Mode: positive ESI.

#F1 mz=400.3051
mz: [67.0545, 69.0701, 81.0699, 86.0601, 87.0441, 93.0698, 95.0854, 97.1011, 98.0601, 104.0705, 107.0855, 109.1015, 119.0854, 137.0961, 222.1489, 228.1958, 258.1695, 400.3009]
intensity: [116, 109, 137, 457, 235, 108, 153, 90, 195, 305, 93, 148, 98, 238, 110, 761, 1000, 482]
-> Tentative composition C22H42NO5+. Observed at 283 s.

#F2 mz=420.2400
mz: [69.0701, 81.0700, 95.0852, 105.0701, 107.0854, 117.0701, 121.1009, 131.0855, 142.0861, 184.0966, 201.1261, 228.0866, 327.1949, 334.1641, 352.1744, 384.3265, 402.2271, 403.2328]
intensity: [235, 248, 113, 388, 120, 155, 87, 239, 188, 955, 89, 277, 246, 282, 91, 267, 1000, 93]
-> C23H34NO6+; most likely C23H33NO6 as [M+H]+. No structure assigned. Observed at 332 s.

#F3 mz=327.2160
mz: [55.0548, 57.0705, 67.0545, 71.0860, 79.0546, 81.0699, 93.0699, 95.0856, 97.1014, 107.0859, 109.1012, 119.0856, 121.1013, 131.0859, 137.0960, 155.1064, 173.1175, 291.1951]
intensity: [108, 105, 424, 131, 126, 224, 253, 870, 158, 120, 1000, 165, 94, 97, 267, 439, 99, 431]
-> Peaks explained: 109.1012 C8H13+, 95.0856 C7H11+. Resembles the [M+H]+ spectrum of FA 18:3;O (m/z 295.2268); the precursor differs by +O2. Formula C18H30O5, [M+H]+. The formula is firmer than the structure. Observed at 334 s.

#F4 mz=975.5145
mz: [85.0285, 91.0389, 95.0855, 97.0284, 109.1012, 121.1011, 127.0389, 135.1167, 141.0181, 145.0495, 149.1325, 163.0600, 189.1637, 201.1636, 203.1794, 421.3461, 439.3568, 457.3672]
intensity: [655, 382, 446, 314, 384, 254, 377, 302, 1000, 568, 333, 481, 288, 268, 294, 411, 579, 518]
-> The ion is C48H79O20+. Observed at 277 s.

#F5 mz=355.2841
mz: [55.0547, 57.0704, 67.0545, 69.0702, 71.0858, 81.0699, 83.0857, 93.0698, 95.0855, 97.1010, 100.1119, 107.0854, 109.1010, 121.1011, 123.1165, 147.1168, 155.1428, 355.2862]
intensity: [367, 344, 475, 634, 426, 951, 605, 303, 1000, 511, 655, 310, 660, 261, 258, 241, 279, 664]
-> The ion is C21H39O4+. Observed at 331 s.

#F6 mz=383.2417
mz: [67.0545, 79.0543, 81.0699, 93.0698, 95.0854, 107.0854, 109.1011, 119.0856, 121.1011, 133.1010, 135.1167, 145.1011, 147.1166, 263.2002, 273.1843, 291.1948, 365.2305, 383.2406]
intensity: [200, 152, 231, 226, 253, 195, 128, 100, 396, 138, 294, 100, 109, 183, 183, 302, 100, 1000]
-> Precursor ion composition C21H35O6+; no structure assigned. Observed at 289 s.

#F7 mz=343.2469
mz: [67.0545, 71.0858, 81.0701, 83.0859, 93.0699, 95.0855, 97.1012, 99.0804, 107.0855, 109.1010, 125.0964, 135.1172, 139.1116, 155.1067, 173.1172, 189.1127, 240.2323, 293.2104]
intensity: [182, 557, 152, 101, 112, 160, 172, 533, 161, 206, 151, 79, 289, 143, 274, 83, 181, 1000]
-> Assigned ions: 293.2104 C18H29O3+, 71.0858 C5H11+. C19H35O5+; most likely C19H34O5 as [M+H]+. No structure assigned. Class: Fatty Acyls. Observed at 298 s.

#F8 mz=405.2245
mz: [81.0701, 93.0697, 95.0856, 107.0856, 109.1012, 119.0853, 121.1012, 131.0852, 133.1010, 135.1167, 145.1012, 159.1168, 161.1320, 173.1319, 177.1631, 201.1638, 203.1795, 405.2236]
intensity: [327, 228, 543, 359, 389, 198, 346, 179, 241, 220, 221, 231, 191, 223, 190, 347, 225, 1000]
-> The ion is C21H34NaO6+. Another ion of the same compound would help confirm this. Observed at 321 s.

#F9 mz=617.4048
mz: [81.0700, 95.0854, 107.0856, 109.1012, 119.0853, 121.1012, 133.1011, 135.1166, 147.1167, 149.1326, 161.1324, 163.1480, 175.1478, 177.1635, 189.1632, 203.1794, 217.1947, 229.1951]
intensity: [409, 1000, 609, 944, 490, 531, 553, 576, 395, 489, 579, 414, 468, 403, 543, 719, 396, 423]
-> Fragment formulas: 203.1794 C15H23+, 161.1324 C12H17+, 135.1166 C10H15+, 109.1012 C8H13+, 107.0856 C8H11+, 95.0854 C7H11+. Level 3: related to the [M+H]+ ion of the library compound, CC(=O)OCC1(C)C(OC(C)=O)CCC2(C)CC3CCC4C(=CC(=O)C5C(C)(C)C(OC(C)=O)CCC45C)CC3(C)CC21, with +H2O (+18.0106 Da). Ion formula C36H57O8+. Probably water added: a hydrated form, or a less dehydrated ion of the same compound; the site is not known. Observed at 298 s.

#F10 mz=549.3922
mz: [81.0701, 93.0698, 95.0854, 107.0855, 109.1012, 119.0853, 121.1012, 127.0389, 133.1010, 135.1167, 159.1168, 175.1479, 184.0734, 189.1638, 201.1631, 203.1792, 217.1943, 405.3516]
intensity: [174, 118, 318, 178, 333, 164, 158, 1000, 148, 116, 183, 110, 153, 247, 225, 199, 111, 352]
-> The ion is C36H53O4+. Class: Prenol lipids. Observed at 318 s.

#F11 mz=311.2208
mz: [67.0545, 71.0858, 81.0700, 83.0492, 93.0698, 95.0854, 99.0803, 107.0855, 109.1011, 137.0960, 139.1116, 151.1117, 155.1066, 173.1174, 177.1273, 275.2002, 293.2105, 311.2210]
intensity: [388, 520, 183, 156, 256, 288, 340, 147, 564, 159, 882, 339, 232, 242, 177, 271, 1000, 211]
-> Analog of FA 18:2;O; mass difference +13.9793, +O -H2. So [M+H]+ of C18H30O4. Treat the relationship as a lead only. Observed at 315 s.

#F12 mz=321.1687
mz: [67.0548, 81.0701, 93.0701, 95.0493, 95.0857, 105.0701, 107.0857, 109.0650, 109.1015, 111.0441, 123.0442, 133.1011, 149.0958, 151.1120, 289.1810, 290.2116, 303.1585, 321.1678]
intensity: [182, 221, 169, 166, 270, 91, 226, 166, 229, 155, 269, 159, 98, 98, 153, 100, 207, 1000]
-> Fragment formulas: 123.0442 C7H7O2+, 109.1015 C8H13+, 95.0857 C7H11+. Formula only (level 4): C18H24O5, [M+H]+. Observed at 272 s.

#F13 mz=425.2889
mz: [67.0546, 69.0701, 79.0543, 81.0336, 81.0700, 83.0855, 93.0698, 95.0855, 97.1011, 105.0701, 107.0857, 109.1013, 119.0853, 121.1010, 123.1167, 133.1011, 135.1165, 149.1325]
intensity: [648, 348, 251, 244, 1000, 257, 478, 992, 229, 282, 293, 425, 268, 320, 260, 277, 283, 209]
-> The ion is C24H41O6+. Observed at 346 s.

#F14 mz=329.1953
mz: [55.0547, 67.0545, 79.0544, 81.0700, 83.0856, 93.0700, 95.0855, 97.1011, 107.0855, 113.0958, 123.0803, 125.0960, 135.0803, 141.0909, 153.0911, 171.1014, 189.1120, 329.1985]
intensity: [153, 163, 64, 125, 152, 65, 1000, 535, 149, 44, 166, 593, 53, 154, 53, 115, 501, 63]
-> The ion is C17H29O6+. Observed at 288 s.

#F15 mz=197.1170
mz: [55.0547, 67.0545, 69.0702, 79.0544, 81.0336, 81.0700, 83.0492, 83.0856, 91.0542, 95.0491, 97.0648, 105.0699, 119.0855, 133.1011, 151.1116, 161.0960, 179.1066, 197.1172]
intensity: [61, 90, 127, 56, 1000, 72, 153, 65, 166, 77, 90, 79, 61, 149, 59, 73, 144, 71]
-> Assigned ions: 179.1066 C11H15O2+, 133.1011 C10H13+, 91.0542 C7H7+, 83.0492 C5H7O+, 81.0336 C5H5O+, 69.0702 C5H9+. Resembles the [M+H-H2O]+ spectrum of Dihydrojasmonic Acid (CCCCCC1C(=O)CCC1CC(=O)O, m/z 195.1380); the precursor differs by +O -CH2. Ion formula C11H17O3+. Treat the relationship as a lead only. Observed at 347 s.

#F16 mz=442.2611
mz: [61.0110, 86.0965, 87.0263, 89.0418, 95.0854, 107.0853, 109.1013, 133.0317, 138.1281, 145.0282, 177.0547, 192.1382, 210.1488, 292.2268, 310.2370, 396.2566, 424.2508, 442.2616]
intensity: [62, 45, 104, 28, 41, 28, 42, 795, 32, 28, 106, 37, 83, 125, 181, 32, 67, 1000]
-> C23H40NO5S+; most likely C23H39NO5S as [M+H]+. No structure assigned. Observed at 273 s.

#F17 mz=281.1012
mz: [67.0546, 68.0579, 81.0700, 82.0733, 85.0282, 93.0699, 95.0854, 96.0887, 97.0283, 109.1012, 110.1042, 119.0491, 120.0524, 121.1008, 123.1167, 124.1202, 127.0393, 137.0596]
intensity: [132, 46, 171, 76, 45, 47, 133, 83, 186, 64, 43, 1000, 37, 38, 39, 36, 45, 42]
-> Fragments: 119.0491 C8H7O+, 97.0283 C5H5O2+, 95.0854 C7H11+, 81.0700 C6H9+. The ion is C14H17O6+. Observed at 306 s.

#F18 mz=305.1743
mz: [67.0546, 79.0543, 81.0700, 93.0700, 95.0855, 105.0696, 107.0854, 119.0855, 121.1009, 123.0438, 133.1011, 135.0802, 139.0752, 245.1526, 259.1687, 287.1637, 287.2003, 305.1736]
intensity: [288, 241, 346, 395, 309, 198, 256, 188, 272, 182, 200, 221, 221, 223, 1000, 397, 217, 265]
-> Tentative composition C18H25O4+. Observed at 340 s.

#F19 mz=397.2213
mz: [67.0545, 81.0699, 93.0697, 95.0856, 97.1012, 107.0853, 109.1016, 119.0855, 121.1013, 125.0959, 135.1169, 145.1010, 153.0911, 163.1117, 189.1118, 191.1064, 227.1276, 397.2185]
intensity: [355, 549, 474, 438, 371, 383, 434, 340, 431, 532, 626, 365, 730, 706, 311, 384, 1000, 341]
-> Tentative composition C21H33O7+. Another ion of the same compound would help confirm this. Observed at 304 s.

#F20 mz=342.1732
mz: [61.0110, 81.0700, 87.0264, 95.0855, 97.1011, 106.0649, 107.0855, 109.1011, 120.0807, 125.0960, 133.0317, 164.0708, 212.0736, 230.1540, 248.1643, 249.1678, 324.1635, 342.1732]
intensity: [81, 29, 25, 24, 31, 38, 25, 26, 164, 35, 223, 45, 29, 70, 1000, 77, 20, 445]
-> Tentative composition C17H28NO4S+. Observed at 313 s.

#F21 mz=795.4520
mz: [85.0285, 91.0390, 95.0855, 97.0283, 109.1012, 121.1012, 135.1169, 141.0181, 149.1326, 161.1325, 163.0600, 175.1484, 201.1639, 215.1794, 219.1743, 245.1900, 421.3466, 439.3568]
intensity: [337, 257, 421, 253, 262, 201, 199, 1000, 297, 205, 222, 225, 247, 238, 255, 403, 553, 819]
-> Peaks explained: 439.3568 C30H47O2+, 141.0181 C6H5O4+, 95.0855 C7H11+. [M+H]+ of C42H66O14. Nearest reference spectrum Olean-12-en-28-oic acid, 3-[(3-O-beta-D-glucopyranosyl-beta-D-glucopyranuronosyl)oxy]-, (3beta)-, CC1(C)CCC2(C(=O)O)CCC3(C)C(=CCC4C5(C)CCC(OC6OC(C(=O)O)C(O)C(OC7OC(CO)C(O)C(O)C7O)C6O)C(C)(C)C5CCC43C)C2C1; the fit is partial, so an isomer is as likely. Alternative with the same formula: Wedelin (CC1(C)CCC2(C(=O)OC3OC(CO)C(O)C(O)C3O)CCC3(C)C(=CCC4C5(C)CCC(OC6OC(C(=O)O)C(O)C(O)C6O)C(C)(C)C5CCC43C)C2C1). (Lipids and lipid-like molecules / Prenol lipids). Observed at 313 s.

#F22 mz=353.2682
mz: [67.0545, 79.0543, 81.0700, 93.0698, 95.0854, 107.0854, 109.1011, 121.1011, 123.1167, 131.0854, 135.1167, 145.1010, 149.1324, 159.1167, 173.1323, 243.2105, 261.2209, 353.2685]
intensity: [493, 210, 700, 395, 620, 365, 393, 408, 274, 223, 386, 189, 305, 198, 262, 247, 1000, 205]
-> The ion is C21H37O4+. Class: Fatty Acyls. Observed at 339 s.

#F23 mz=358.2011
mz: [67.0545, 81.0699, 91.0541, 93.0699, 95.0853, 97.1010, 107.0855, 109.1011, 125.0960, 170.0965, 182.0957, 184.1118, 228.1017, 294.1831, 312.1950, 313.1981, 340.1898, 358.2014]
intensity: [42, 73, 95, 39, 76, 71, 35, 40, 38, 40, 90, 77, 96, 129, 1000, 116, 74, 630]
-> Main product ions: 312.1950 C20H26NO2+, 228.1017 C14H14NO2+, 184.1118 C13H14N+, 182.0957 C13H12N+, 95.0853 C7H11+, 91.0541 C7H7+. The ion is C21H28NO4+. Observed at 331 s.

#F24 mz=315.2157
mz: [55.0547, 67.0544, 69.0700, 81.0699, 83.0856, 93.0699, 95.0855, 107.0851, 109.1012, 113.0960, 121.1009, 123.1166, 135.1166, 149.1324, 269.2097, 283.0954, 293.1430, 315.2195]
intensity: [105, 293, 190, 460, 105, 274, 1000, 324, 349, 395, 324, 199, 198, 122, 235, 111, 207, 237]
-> Fragment formulas: 121.1009 C9H13+, 113.0960 C7H13O+, 109.1012 C8H13+, 107.0851 C8H11+, 95.0855 C7H11+, 81.0699 C6H9+. The ion is C17H31O5+. Observed at 317 s.

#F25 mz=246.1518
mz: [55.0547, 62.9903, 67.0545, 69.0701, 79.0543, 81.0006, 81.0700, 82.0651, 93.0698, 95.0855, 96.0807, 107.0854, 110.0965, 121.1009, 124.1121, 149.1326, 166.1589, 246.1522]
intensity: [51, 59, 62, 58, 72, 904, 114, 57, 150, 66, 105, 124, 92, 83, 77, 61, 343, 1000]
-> C12H24NO2S+; most likely C12H23NO2S as [M+H]+. No structure assigned. Class: Sulfonyls. Observed at 285 s.
Possible structures for C12H23NO2S [M+H]+ (probability): 0.19 CS(=O)(=O)CCCCCCCCCCC#N (in silico); 0.81 not listed

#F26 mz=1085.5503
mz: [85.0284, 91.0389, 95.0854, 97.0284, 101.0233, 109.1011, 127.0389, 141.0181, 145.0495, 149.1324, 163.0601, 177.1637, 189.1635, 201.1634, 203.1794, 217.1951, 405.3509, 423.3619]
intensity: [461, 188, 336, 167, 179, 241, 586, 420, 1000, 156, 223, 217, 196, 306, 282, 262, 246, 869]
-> Main product ions: 423.3619 C30H47O+, 145.0495 C6H9O4+, 127.0389 C6H7O3+. The ion is C54H85O22+. Observed at 314 s.

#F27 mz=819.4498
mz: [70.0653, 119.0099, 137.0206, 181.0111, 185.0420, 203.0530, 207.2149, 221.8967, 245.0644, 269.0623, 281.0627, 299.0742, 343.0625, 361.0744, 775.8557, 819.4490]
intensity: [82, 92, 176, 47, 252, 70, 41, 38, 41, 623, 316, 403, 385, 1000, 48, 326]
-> Main product ions: 361.0744 C12H18NaO11+, 269.0623 C10H14NaO7+. C42H68NaO14+; most likely C42H68O14 as [M+Na]+. No structure assigned. Class: Prenol lipids. Observed at 308 s.
Possible structures for C42H68O14 [M+Na]+ (probability): 0.47 Soyasaponin III, CC1(C)CC(O)C2(C)CCC3(C)C(=CCC4C5(C)CCC(OC6OC(C(=O)O)C(O)C(O)C6OC6OC(CO)C(O)C(O)C6O)C(C)(CO)C5CCC43C)C2C1; 0.05 CC1(C)CCC2(CO)C(O)CC3(C)C(=CCC4C5(C)CCC(OC6OC(C(=O)O)C(O)C(O)C6OC6OC(CO)C(O)C(O)C6O)C(C)(C)C5CCC43C)C2C1; 0.04 CC1(C)CCC2(C(=O)O)CCC3(C)C(CCC4C5(C)CCCC(C)(OC6OC(C(=O)O)C(O)C(O)C6OC6OC(CO)C(O)C(O)C6O)C5CCC43C)C2(C)C1; 0.44 not listed

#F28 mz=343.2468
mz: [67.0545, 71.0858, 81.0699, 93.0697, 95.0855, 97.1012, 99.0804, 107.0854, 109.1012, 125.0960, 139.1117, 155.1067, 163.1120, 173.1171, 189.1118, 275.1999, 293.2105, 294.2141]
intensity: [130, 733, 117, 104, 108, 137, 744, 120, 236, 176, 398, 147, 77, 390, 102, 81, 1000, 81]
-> Fragments: 293.2105 C18H29O3+, 99.0804 C6H11O+. C19H35O5+; most likely C19H34O5 as [M+H]+. No structure assigned. Class: Fatty Acyls. Observed at 349 s.

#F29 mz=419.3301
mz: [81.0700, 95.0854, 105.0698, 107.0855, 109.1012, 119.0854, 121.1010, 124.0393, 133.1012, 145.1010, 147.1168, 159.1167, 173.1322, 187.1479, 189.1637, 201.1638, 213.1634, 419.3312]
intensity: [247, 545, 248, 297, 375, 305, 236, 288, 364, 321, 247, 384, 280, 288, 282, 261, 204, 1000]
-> Tentative composition C30H43O+. Observed at 265 s.

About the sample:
Source given for the study: C57BL/6N
Mass spectrometer: Q Exactive
Time: necropsy
Extract: methanol-water (1:1)
Method: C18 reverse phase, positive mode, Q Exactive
Material: control food
Latitude and longitude as deposited: 42.06 N, 87.67 W
Project: ONR Primary - Stool
Tags: sleep, GNPS, ONR, Stool, Metabolomics
MassIVE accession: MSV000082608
